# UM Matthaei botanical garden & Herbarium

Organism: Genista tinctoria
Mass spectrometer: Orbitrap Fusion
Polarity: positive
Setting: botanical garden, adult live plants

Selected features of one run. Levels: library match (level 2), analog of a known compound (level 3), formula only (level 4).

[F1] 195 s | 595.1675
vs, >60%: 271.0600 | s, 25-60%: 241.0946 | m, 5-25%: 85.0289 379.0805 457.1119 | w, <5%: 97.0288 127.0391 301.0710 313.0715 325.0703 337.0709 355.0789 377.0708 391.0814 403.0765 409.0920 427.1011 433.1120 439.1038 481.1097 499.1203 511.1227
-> Composition C27H31O15+; not identified further.
Assigned peaks: m/z 457.1119 C23H21O10+ | m/z 325.0703 C18H13O6+ | m/z 271.0600 C15H11O5+ | m/z 85.0289 C4H5O2+

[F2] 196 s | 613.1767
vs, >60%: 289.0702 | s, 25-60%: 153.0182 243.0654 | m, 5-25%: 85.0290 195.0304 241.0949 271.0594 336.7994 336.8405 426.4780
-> Ion C27H33O16+, likely [M+H]+ of C27H32O16; structure open. Likely class: Flavonoids.
Assigned peaks: m/z 289.0702 C15H13O6+ | m/z 271.0594 C15H11O5+ | m/z 243.0654 C14H11O4+ | m/z 153.0182 C7H5O4+ | m/z 85.0290 C4H5O2+

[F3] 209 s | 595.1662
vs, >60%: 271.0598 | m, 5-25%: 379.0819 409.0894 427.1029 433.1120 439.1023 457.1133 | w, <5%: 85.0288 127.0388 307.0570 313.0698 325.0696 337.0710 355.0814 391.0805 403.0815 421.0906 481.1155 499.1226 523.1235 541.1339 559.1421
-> Composition C27H31O15+; not identified further.
Assigned peaks: m/z 457.1133 C23H21O10+ | m/z 433.1120 C21H21O10+ | m/z 427.1029 C22H19O9+ | m/z 337.0710 C19H13O6+ | m/z 325.0696 C18H13O6+ | m/z 271.0598 C15H11O5+ | m/z 85.0288 C4H5O2+

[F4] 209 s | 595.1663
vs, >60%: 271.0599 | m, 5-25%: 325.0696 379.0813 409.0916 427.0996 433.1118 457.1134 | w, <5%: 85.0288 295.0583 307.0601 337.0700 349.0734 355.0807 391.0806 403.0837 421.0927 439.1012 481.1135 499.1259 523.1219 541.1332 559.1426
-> Composition C27H31O15+; not identified further.
Assigned peaks: m/z 481.1135 C25H21O10+ | m/z 457.1134 C23H21O10+ | m/z 433.1118 C21H21O10+ | m/z 355.0807 C19H15O7+ | m/z 337.0700 C19H13O6+ | m/z 325.0696 C18H13O6+ | m/z 271.0599 C15H11O5+ | m/z 85.0288 C4H5O2+

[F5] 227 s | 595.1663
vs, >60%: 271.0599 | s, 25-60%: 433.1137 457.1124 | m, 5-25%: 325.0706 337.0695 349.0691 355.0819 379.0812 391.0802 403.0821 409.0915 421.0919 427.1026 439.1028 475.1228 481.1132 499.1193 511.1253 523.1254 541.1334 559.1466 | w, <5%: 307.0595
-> Composition C27H31O15+; not identified further.
Assigned peaks: m/z 559.1466 C27H27O13+ | m/z 541.1334 C27H25O12+ | m/z 523.1254 C27H23O11+ | m/z 511.1253 C26H23O11+ | m/z 481.1132 C25H21O10+ | m/z 475.1228 C23H23O11+ | m/z 457.1124 C23H21O10+ | m/z 433.1137 C21H21O10+ | m/z 427.1026 C22H19O9+ | m/z 355.0819 C19H15O7+ | m/z 337.0695 C19H13O6+ | m/z 325.0706 C18H13O6+ | m/z 307.0595 C18H11O5+ | m/z 271.0599 C15H11O5+

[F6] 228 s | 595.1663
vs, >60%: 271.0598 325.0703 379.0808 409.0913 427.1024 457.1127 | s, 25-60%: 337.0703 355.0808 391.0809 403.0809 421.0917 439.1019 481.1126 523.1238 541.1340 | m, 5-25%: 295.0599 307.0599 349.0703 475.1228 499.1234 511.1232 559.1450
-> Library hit: Vicenin 2; C27H30O15; [M+H]+; O=c1cc(-c2ccc(O)cc2)oc2c(C3OC(CO)C(O)C(O)C3O)c(O)c(C3OC(CO)C(O)C(O)C3O)c(O)c12. Stereochemistry is not determined. Class: Flavonoids.
Assigned peaks: m/z 559.1450 C27H27O13+ | m/z 541.1340 C27H25O12+ | m/z 523.1238 C27H23O11+ | m/z 511.1232 C26H23O11+ | m/z 499.1234 C25H23O11+ | m/z 481.1126 C25H21O10+ | m/z 457.1127 C23H21O10+ | m/z 427.1024 C22H19O9+ | m/z 355.0808 C19H15O7+ | m/z 337.0703 C19H13O6+ | m/z 325.0703 C18H13O6+ | m/z 307.0599 C18H11O5+ | m/z 295.0599 C17H11O5+

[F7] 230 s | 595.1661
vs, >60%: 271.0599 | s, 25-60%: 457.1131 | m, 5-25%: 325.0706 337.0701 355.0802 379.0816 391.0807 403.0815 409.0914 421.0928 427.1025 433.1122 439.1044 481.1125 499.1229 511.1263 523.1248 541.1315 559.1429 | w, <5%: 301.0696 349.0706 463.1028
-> Composition C27H31O15+; not identified further.
Assigned peaks: m/z 559.1429 C27H27O13+ | m/z 523.1248 C27H23O11+ | m/z 511.1263 C26H23O11+ | m/z 499.1229 C25H23O11+ | m/z 481.1125 C25H21O10+ | m/z 463.1028 C25H19O9+ | m/z 457.1131 C23H21O10+ | m/z 433.1122 C21H21O10+ | m/z 427.1025 C22H19O9+ | m/z 355.0802 C19H15O7+ | m/z 337.0701 C19H13O6+ | m/z 325.0706 C18H13O6+ | m/z 301.0696 C16H13O6+ | m/z 271.0599 C15H11O5+

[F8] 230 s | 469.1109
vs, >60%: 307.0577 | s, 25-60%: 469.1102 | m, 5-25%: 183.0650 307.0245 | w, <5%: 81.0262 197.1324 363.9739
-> Composition C22H22NaO10+; not identified further.
Assigned peaks: m/z 469.1102 precursor | m/z 307.0577 C16H12NaO5+ | m/z 197.1324 C15H17+ | m/z 183.0650 C9H11O4+

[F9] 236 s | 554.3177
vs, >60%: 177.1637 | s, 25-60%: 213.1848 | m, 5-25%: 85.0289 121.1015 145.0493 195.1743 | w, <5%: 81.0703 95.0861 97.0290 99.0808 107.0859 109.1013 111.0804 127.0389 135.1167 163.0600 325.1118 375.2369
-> Ion C25H48NO12+, likely [M+NH4]+ of C25H44O12; structure open.
Assigned peaks: m/z 213.1848 C13H25O2+ | m/z 195.1743 C13H23O+ | m/z 177.1637 C13H21+ | m/z 145.0493 C6H9O4+ | m/z 121.1015 C9H13+ | m/z 85.0289 C4H5O2+

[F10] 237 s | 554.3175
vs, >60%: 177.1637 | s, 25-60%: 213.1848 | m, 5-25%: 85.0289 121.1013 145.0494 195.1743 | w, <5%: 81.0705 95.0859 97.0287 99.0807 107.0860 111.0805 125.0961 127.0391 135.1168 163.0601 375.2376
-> Ion C25H48NO12+, likely [M+NH4]+ of C25H44O12; structure open.
Assigned peaks: m/z 213.1848 C13H25O2+ | m/z 195.1743 C13H23O+ | m/z 177.1637 C13H21+ | m/z 145.0494 C6H9O4+ | m/z 127.0391 C6H7O3+ | m/z 121.1013 C9H13+ | m/z 85.0289 C4H5O2+

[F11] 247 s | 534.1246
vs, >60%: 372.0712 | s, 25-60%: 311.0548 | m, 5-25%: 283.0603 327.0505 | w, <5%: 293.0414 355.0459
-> Precursor ion composition C24H24NO13+; no structure assigned.
Assigned peaks: m/z 372.0712 C18H14NO8+ | m/z 355.0459 C18H11O8+ | m/z 327.0505 C17H11O7+ | m/z 311.0548 C17H11O6+ | m/z 283.0603 C16H11O5+

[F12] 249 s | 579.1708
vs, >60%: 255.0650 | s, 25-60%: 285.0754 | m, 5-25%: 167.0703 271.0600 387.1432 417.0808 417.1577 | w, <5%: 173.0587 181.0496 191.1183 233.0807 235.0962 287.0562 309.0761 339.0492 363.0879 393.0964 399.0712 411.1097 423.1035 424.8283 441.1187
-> Ion C27H31O14+, likely [M+H]+ of C27H30O14; structure open.
Assigned peaks: m/z 417.0808 C20H17O10+ | m/z 387.1432 C21H23O7+ | m/z 285.0754 C16H13O5+ | m/z 271.0600 C15H11O5+ | m/z 255.0650 C15H11O4+ | m/z 233.0807 C13H13O4+ | m/z 167.0703 C9H11O3+

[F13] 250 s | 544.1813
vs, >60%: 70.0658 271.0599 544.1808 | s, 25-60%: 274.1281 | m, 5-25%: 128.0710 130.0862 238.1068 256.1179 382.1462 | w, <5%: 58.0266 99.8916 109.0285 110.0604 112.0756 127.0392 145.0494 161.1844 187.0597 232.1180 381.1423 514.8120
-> Ion C27H30NO11+, likely [M+H]+ of C27H29NO11; structure open.
Assigned peaks: m/z 544.1808 precursor | m/z 274.1281 C12H20NO6+ | m/z 271.0599 C15H11O5+ | m/z 256.1179 C12H18NO5+ | m/z 238.1068 C12H16NO4+ | m/z 232.1180 C10H18NO5+ | m/z 187.0597 C8H11O5+ | m/z 130.0862 C6H12NO2+ | m/z 128.0710 C6H10NO2+ | m/z 127.0392 C6H7O3+ | m/z 112.0756 C6H10NO+ | m/z 110.0604 C6H8NO+ | m/z 109.0285 C6H5O2+ | m/z 70.0658 C4H8N+

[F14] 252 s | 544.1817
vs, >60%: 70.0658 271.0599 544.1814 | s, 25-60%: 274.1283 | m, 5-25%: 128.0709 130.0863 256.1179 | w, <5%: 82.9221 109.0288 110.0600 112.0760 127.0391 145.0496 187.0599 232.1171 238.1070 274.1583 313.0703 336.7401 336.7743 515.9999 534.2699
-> Composition C27H30NO11+; not identified further.
Assigned peaks: m/z 544.1814 precursor | m/z 274.1283 C12H20NO6+ | m/z 271.0599 C15H11O5+ | m/z 256.1179 C12H18NO5+ | m/z 238.1070 C12H16NO4+ | m/z 187.0599 C8H11O5+ | m/z 130.0863 C6H12NO2+ | m/z 128.0709 C6H10NO2+ | m/z 127.0391 C6H7O3+ | m/z 109.0288 C6H5O2+ | m/z 70.0658 C4H8N+

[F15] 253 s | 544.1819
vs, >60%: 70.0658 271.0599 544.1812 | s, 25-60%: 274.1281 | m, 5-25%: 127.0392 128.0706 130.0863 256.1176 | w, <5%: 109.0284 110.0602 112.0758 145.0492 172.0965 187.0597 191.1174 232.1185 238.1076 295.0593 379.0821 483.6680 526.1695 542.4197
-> Composition C27H30NO11+; not identified further.
Assigned peaks: m/z 544.1812 precursor | m/z 274.1281 C12H20NO6+ | m/z 271.0599 C15H11O5+ | m/z 256.1176 C12H18NO5+ | m/z 238.1076 C12H16NO4+ | m/z 187.0597 C8H11O5+ | m/z 145.0492 C6H9O4+ | m/z 130.0863 C6H12NO2+ | m/z 128.0706 C6H10NO2+ | m/z 127.0392 C6H7O3+ | m/z 112.0758 C6H10NO+ | m/z 109.0284 C6H5O2+ | m/z 70.0658 C4H8N+

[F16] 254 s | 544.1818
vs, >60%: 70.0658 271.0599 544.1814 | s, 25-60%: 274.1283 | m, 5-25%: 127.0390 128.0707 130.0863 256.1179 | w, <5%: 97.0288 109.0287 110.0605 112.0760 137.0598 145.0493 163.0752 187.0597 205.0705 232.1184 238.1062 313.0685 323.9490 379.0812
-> Composition C27H30NO11+; not identified further.
Assigned peaks: m/z 544.1814 precursor | m/z 274.1283 C12H20NO6+ | m/z 271.0599 C15H11O5+ | m/z 256.1179 C12H18NO5+ | m/z 187.0597 C8H11O5+ | m/z 130.0863 C6H12NO2+ | m/z 128.0707 C6H10NO2+ | m/z 127.0390 C6H7O3+ | m/z 112.0760 C6H10NO+ | m/z 110.0605 C6H8NO+ | m/z 109.0287 C6H5O2+ | m/z 70.0658 C4H8N+

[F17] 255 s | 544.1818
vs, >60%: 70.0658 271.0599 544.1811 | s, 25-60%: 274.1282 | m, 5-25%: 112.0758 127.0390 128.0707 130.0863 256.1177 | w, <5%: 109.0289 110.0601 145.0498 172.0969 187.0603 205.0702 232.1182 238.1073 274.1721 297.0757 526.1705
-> Composition C27H30NO11+; not identified further.
Assigned peaks: m/z 544.1811 precursor | m/z 274.1282 C12H20NO6+ | m/z 271.0599 C15H11O5+ | m/z 256.1177 C12H18NO5+ | m/z 238.1073 C12H16NO4+ | m/z 187.0603 C8H11O5+ | m/z 130.0863 C6H12NO2+ | m/z 128.0707 C6H10NO2+ | m/z 127.0390 C6H7O3+ | m/z 112.0758 C6H10NO+ | m/z 110.0601 C6H8NO+ | m/z 109.0289 C6H5O2+ | m/z 70.0658 C4H8N+

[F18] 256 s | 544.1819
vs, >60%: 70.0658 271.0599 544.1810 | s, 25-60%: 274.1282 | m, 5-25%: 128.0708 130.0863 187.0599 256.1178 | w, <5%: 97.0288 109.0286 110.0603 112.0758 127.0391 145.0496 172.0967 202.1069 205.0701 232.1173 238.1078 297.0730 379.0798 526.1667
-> Composition C27H30NO11+; not identified further.
Assigned peaks: m/z 544.1810 precursor | m/z 274.1282 C12H20NO6+ | m/z 271.0599 C15H11O5+ | m/z 256.1178 C12H18NO5+ | m/z 238.1078 C12H16NO4+ | m/z 187.0599 C8H11O5+ | m/z 130.0863 C6H12NO2+ | m/z 128.0708 C6H10NO2+ | m/z 127.0391 C6H7O3+ | m/z 112.0758 C6H10NO+ | m/z 109.0286 C6H5O2+ | m/z 70.0658 C4H8N+

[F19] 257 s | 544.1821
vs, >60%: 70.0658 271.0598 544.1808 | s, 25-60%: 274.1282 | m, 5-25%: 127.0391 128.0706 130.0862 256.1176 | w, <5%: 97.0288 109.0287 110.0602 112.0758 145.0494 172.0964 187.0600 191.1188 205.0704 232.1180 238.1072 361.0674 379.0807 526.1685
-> Composition C27H30NO11+; not identified further.
Assigned peaks: m/z 544.1808 precursor | m/z 274.1282 C12H20NO6+ | m/z 271.0598 C15H11O5+ | m/z 256.1176 C12H18NO5+ | m/z 238.1072 C12H16NO4+ | m/z 187.0600 C8H11O5+ | m/z 130.0862 C6H12NO2+ | m/z 128.0706 C6H10NO2+ | m/z 127.0391 C6H7O3+ | m/z 112.0758 C6H10NO+ | m/z 109.0287 C6H5O2+ | m/z 70.0658 C4H8N+

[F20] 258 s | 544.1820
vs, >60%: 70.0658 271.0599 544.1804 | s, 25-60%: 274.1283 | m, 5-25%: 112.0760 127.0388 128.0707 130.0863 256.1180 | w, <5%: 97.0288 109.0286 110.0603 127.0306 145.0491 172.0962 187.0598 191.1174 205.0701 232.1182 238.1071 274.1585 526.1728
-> Composition C27H30NO11+; not identified further.
Assigned peaks: m/z 544.1804 precursor | m/z 274.1283 C12H20NO6+ | m/z 271.0599 C15H11O5+ | m/z 256.1180 C12H18NO5+ | m/z 238.1071 C12H16NO4+ | m/z 187.0598 C8H11O5+ | m/z 130.0863 C6H12NO2+ | m/z 128.0707 C6H10NO2+ | m/z 127.0388 C6H7O3+ | m/z 112.0760 C6H10NO+ | m/z 110.0603 C6H8NO+ | m/z 109.0286 C6H5O2+ | m/z 70.0658 C4H8N+

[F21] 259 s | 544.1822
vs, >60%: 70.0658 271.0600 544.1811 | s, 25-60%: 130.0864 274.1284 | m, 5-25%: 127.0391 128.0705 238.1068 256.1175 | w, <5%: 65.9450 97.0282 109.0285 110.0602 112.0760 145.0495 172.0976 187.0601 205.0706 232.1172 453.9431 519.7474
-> Composition C27H30NO11+; not identified further.
Assigned peaks: m/z 544.1811 precursor | m/z 274.1284 C12H20NO6+ | m/z 271.0600 C15H11O5+ | m/z 256.1175 C12H18NO5+ | m/z 238.1068 C12H16NO4+ | m/z 187.0601 C8H11O5+ | m/z 145.0495 C6H9O4+ | m/z 130.0864 C6H12NO2+ | m/z 128.0705 C6H10NO2+ | m/z 127.0391 C6H7O3+ | m/z 110.0602 C6H8NO+ | m/z 109.0285 C6H5O2+ | m/z 70.0658 C4H8N+

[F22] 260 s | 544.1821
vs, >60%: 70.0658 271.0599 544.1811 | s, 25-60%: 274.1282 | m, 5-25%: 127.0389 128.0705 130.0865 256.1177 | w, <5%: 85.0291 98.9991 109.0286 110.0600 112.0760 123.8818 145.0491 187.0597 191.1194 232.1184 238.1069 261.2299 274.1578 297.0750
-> Ion C27H30NO11+, likely [M+H]+ of C27H29NO11; structure open.
Assigned peaks: m/z 544.1811 precursor | m/z 274.1282 C12H20NO6+ | m/z 271.0599 C15H11O5+ | m/z 256.1177 C12H18NO5+ | m/z 238.1069 C12H16NO4+ | m/z 145.0491 C6H9O4+ | m/z 130.0865 C6H12NO2+ | m/z 128.0705 C6H10NO2+ | m/z 127.0389 C6H7O3+ | m/z 109.0286 C6H5O2+ | m/z 70.0658 C4H8N+

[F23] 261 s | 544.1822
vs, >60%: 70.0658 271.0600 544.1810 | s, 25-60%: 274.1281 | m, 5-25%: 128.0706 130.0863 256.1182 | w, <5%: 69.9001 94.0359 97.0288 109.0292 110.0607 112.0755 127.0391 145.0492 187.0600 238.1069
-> Composition C27H30NO11+; not identified further.
Assigned peaks: m/z 544.1810 precursor | m/z 274.1281 C12H20NO6+ | m/z 271.0600 C15H11O5+ | m/z 256.1182 C12H18NO5+ | m/z 187.0600 C8H11O5+ | m/z 130.0863 C6H12NO2+ | m/z 128.0706 C6H10NO2+ | m/z 127.0391 C6H7O3+ | m/z 70.0658 C4H8N+

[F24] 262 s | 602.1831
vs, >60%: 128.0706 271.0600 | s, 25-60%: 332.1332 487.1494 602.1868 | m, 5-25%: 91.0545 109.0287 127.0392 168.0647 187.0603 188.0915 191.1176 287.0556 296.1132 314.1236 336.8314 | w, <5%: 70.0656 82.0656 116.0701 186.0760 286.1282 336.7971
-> Composition C29H32NO13+; not identified further.
Assigned peaks: m/z 602.1868 precursor | m/z 487.1494 C24H25NO10+• | m/z 332.1332 C14H22NO8+ | m/z 314.1236 C14H20NO7+ | m/z 296.1132 C14H18NO6+ | m/z 287.0556 C15H11O6+ | m/z 271.0600 C15H11O5+ | m/z 188.0915 C8H14NO4+ | m/z 187.0603 C8H11O5+ | m/z 186.0760 C8H12NO4+ | m/z 168.0647 C8H10NO3+ | m/z 128.0706 C6H10NO2+ | m/z 127.0392 C6H7O3+ | m/z 116.0701 C5H10NO2+ | m/z 109.0287 C6H5O2+ | m/z 91.0545 C7H7+ | m/z 70.0656 C4H8N+

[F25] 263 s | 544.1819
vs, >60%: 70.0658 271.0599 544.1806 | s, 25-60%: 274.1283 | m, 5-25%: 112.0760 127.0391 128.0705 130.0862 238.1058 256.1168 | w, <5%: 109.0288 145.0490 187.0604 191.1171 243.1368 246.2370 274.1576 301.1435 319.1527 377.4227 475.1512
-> Ion C27H30NO11+, likely [M+H]+ of C27H29NO11; structure open.
Assigned peaks: m/z 544.1806 precursor | m/z 319.1527 C18H23O5+ | m/z 274.1283 C12H20NO6+ | m/z 271.0599 C15H11O5+ | m/z 130.0862 C6H12NO2+ | m/z 128.0705 C6H10NO2+ | m/z 127.0391 C6H7O3+ | m/z 112.0760 C6H10NO+ | m/z 109.0288 C6H5O2+ | m/z 70.0658 C4H8N+
